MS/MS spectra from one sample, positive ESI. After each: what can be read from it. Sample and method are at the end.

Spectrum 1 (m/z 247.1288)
dominant: 72.081 [C4H10N+]; 86.097
major: 148.060 [C5H10NO4+ (C5H9NO lost)]
minor: 247.129 [C10H19N2O5+ (precursor)]; 130.050 [C5H8NO3+]; 98.984; 70.065; 55.055 [C4H7+]; 147.076; 84.045 [C4H6NO+]; 133.061
trace: 84.081; 102.055 [C4H8NO2+]; 183.113; 229.118
Annotation: [M+H]+ of C10H18N2O5. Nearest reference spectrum Val-Glu, CC(C)C(N)C(=O)NC(CCC(=O)O)C(=O)O; the fit is partial, so an isomer is as likely. Compound class: Organic acids and derivatives > Carboxylic acids and derivatives. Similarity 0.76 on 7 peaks. RT 0.3 min.

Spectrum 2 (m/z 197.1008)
dominant: 179.090 [C6H12N4NaO+ (H2O lost)]; 138.053 [C5H9NNaO2+ (CH5N3 lost)]; 136.037; 137.069 [C5H10N2NaO+ (CH4N2O lost)]
major: 139.015; 180.074 [C6H11N3NaO2+ (NH3 lost)]; 86.097; 179.116; 197.101 [C6H14N4NaO2+ (precursor)]; 162.064
minor: 153.064; 92.047; 60.081; 181.058; 155.079 [C5H12N2NaO2+ (CH2N2 lost)]; 137.039; 178.059
trace: 95.060; 82.038; 84.081; 152.068; 180.121
Annotation: [M+Na]+ of C6H14N4O2. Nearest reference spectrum Arginine, N=C(N)NCCCC(N)C(=O)O; the fit is partial, so an isomer is as likely. Belongs to Organic acids and derivatives / Carboxylic acids and derivatives. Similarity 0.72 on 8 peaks. RT 0.3 min.

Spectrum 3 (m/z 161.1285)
dominant: 84.081 [C5H10N+ (C2H7NO2 lost)]; 130.086 [C6H12NO2+ (CH5N lost)]
major: 72.081
minor: 161.128 [C7H17N2O2+ (precursor)]; 70.065; 98.096 [C6H12N+ (CH5NO2 lost)]; 144.138
trace: 144.102 [C7H14NO2+ (NH3 lost)]; 116.107 [C6H14NO+ (CH3NO lost)]
Annotation: Neutral formula C7H16N2O2 ([M+H]+); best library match N-Methyllysine, SMILES C(CCCNC)C(N)C(=O)O. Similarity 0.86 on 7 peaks. RT 0.2 min.

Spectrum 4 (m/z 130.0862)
dominant: 84.081 [C5H10N+ (CH2O2 lost)]
major: 130.086 [C6H12NO2+ (precursor)]
minor: 72.081 [C4H10N+ (C2H2O2 lost)]; 70.065 [C4H8N+ (C2H4O2 lost)]; 60.056; 114.103
trace: 84.045; 85.084
Annotation: The ion is C6H12NO2+. Likely class: Carboxylic acids and derivatives. Possibly formed in the source. Confidence 1.00. RT 0.2 min.

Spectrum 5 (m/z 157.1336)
dominant: 140.107 [C8H14NO+ (NH3 lost)]
major: 98.060 [C5H8NO+ (C3H9N lost)]; 157.134 [C8H17N2O+ (precursor)]
minor: 110.071; 72.081 [C4H10N+ (C4H7NO lost)]; 141.111
Annotation: The ion is C8H17N2O+. Confidence 1.00. RT 0.4 min.

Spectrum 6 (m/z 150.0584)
dominant: 104.053 [C4H10NS+ (CH2O2 lost)]; 56.050 [C3H6N+ (C2H6O2S lost)]; 133.032 [C5H9O2S+ (NH3 lost)]
major: 61.011 [C2H5S+ (C3H7NO2 lost)]; 102.055 [C4H8NO2+ (CH4S lost)]
minor: 87.026 [C4H7S+ (CH5NO2 lost)]; 150.058 [C5H12NO2S+ (precursor)]; 74.060 [C3H8NO+ (C2H4OS lost)]; 74.024 [C2H4NO2+ (C3H8S lost)]
Annotation: [M+H]+ of Methionine (C5H11NO2S); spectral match. CSCCC(N)C(=O)O A positional isomer or stereoisomer could give the same spectrum. RT 0.3 min.

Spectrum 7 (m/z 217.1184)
dominant: 116.071 [C5H10NO2+ from *N1CCCC1C(=O)O]
major: 74.060 [C3H8NO+]; 70.065 [C4H8N+ pyrrolinium (proline/pyrrolidine immonium)]; 217.118 [C9H17N2O4+ (precursor)]
minor: 72.081 [C4H10N+]; 199.108 [C9H15N2O3+ (H2O lost)]; 132.102
trace: 56.050 [C3H6N+]; 86.097 [C5H12N+]; 87.044; 117.074
Annotation: C9H16N2O4, seen as [M+H]+. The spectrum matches H-thr-pro-oh, CC(O)C(N)C(=O)N1CCCC1C(=O)O (MSI level 2). RT 0.4 min.

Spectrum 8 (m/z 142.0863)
dominant: 142.086 [C7H12NO2+ (precursor)]; 96.081 [C6H10N+ (CH2O2 lost)]
major: 72.081 [C4H10N+ (C3H2O2 lost)]; 68.050 [C4H6N+ (C3H6O2 lost)]
minor: 84.081 [C5H10N+ (C2H2O2 lost)]; 70.065 [C4H8N+ (C3H4O2 lost)]
trace: 95.068; 113.964; 97.084; 79.054
Annotation: C7H12NO2+; most likely C7H11NO2 as [M+H]+. No structure assigned. Likely class: Carboxylic acids and derivatives. Confidence 0.73. RT 0.4 min.

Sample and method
Source given for the study: environmental samples
Acquired on: Q Exactive
Preparation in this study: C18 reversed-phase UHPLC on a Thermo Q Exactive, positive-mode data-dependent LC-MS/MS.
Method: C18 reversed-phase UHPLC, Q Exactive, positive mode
Data set: EMP 500 Metabolomics
Tags: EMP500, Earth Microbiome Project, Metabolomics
